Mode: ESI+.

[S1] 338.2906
89.0598	999
133.0864	368
321.2644	360	C17H37O5+ loss of NH3
195.1234	336	C8H19O5+
82.9450	212
71.0859	198	C5H11+
85.1013	147	C6H13+
80.9481	112
90.9768	99
57.0704	95	C4H9+
107.0704	84	C4H11O3+
305.1376	77
257.1554	70
255.2152	69
322.2675	67
253.8554	66
151.0968	64	C6H15O4+
83.0631	63
64.0417	61
93.9313	58
51.0747	51
What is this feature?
C17H40NO5+; most likely C17H36O5 as [M+NH4]+. No structure assigned. Likely class: Organooxygen compounds. Observed at 302 s.
Possible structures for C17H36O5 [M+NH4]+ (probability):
  29% 2-[2-[2-(2-nonoxyethoxy)ethoxy]ethoxy]ethanol, CCCCCCCCCOCCOCCOCCOCCO
  18% 2-[2-[2-[2-(7-methyloctoxy)ethoxy]ethoxy]ethoxy]ethanol, CC(C)CCCCCCOCCOCCOCCOCCO
  9% 2-[2-[2-[2-(6-methyloctoxy)ethoxy]ethoxy]ethoxy]ethanol, CCC(C)CCCCCOCCOCCOCCOCCO
  44% none of these

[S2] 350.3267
151.0967	999	C6H15O4+
89.0598	846
90.9767	149
133.0863	102
90.0633	77
57.0704	71	C4H9+
109.1015	67	C8H13+
85.1013	61	C6H13+
335.2949	57
283.8075	48
135.1609	46
71.0859	44	C5H11+
96.9822	39
Best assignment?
C19H44NO4+; most likely C19H40O4 as [M+NH4]+. No structure assigned. Likely class: Organooxygen compounds. Observed at 387 s.
Possible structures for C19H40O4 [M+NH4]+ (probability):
  50% 2-[2-(2-tridecoxyethoxy)ethoxy]ethanol, CCCCCCCCCCCCCOCCOCCOCCO
  9% 2-[2-(2-tridecan-2-yloxyethoxy)ethoxy]ethanol, CCCCCCCCCCCC(C)OCCOCCOCCO
  41% none of these

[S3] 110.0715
110.0715	999	C5H8N3+ precursor
69.0451	219	C3H5N2+ loss of C2H3N
70.0655	157	C4H8N+ loss of CN2
68.0499	84	C4H6N+ loss of CH2N2
88.0044	82
83.0606	44	C4H7N2+ loss of HCN
97.0097	43
93.0449	38	C5H5N2+ loss of NH3
94.0652	15
81.0449	14	C4H5N2+ loss of CH3N
95.0606	14
70.0291	13
56.0500	13	C3H6N+ loss of C2H2N2
82.0653	12
71.0608	11	C3H7N2+ loss of C2HN
54.0344	10	C3H4N+ loss of C2H4N2
89.0021	9
84.0810	8
58.0657	8
67.0295	7
82.0528	7
96.0682	7
87.0042	6
108.0557	5
108.0638	5
Annotation?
The ion is C5H8N3+. Observed at 493 s.

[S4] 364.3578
364.3577	999	C24H46NO+ precursor
83.0858	281	C6H11+
90.9767	158
282.2797	115	C18H36NO+ loss of C6H10
100.1123	101	C6H14N+
97.1013	93	C7H13+
81.0700	71	C6H9+
183.1006	71
95.0858	70	C7H11+
57.0705	67	C4H9+
110.0247	67
107.0699	64
100.0759	60	C5H10NO+
55.0739	55
Identity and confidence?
The ion is C24H46NO+. Observed at 450 s.

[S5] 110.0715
110.0715	999	C5H8N3+ precursor
69.0451	289	C3H5N2+ loss of C2H3N
70.0655	184	C4H8N+ loss of CN2
68.0499	116	C4H6N+ loss of CH2N2
88.0044	108
97.0097	56
83.0606	45	C4H7N2+ loss of HCN
87.0042	45
93.0448	41	C5H5N2+ loss of NH3
82.0653	23
89.0021	19
82.0528	19
94.0652	17
81.0449	16	C4H5N2+ loss of CH3N
96.0557	15	C4H6N3+ loss of CH2
71.0607	15	C3H7N2+ loss of C2HN
95.0605	14
54.0344	13	C3H4N+ loss of C2H4N2
96.0682	11
70.0291	10
56.0500	10
84.0808	10
67.0295	9
108.0559	8
108.0639	7
96.0095	7
58.0530	7
Annotation?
The ion is C5H8N3+. Observed at 423 s.

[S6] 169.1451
111.0919	999	C6H11N2+ loss of C2H6N2
124.0873	785	C6H10N3+ loss of C2H7N
59.0609	725	C2H7N2+
83.0605	474	C4H7N2+ loss of C4H10N2
169.1450	468	C8H17N4+ precursor
126.0858	452
111.0442	409
98.0714	361	C4H8N3+ loss of C4H9N
125.0826	319	C5H9N4+ loss of C3H8
110.0716	311	C5H8N3+ loss of C3H9N
85.0763	293	C4H9N2+ loss of C4H8N2
109.0650	291
123.0807	254
97.0762	225	C5H9N2+ loss of C3H8N2
126.1029	211	C6H12N3+ loss of C2H5N
56.0500	207	C3H6N+
113.1076	206	C6H13N2+ loss of C2H4N2
70.0655	197	C4H8N+ loss of C4H9N3
152.1184	190	C8H14N3+ loss of NH3
125.1078	170	C7H13N2+ loss of CH4N2
84.0810	156	C5H10N+ loss of C3H7N3
100.0871	150	C4H10N3+ loss of C4H7N
58.0656	142	C3H8N+
128.0822	138
81.0701	136	C6H9+ loss of C2H8N4
100.1123	134	C6H14N+ loss of C2H3N3
125.0714	133
109.0762	129	C6H9N2+ loss of C2H8N2
69.0339	121
127.0757	118
114.1029	117	C5H12N3+ loss of C3H5N
142.1344	116	C7H16N3+ loss of HCN
72.0811	115	C4H10N+ loss of C4H7N3
99.0918	108	C5H11N2+ loss of C3H6N2
89.0711	107
126.0794	100
Which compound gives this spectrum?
C8H17N4+; most likely C8H16N4 as [M+H]+. No structure assigned. Observed at 448 s.

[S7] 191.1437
119.0495	999	C8H7O+ loss of C5H12
149.0825	748
191.1436	387	C13H19O+ precursor
173.1325	335	C13H17+ loss of H2O
95.0856	246	C7H11+ loss of C6H8O
131.0859	242	C10H11+ loss of C3H8O
149.0963	208	C10H13O+ loss of C3H6
132.9876	201
108.9045	198
150.1029	196
151.0982	186
175.0984	168
149.9311	153
109.0762	149
134.0717	145
107.0857	144	C8H11+ loss of C5H8O
147.1171	139	C11H15+ loss of C2H4O
81.0702	138	C6H9+
93.0701	126	C7H9+ loss of C6H10O
173.0826	115
97.0762	109
105.0703	109	C8H9+ loss of C5H10O
133.1017	106	C10H13+ loss of C3H6O
175.1484	105
91.0543	103	C7H7+
122.0714	101
163.1114	100	C11H15O+ loss of C2H4
133.0644	97	C9H9O+ loss of C4H10
94.0778	96
123.0797	93	C8H11O+ loss of C5H8
163.0980	90
108.0560	89
79.0545	89	C6H7+
141.0538	86
111.0921	82
111.0797	81	C7H11O+ loss of C6H8
Identity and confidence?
The ion is C13H19O+. Observed at 417 s.

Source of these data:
Acquired on: Q Exactive
Run type: blank
Dataset: IBD Stool Samples Metabolomics
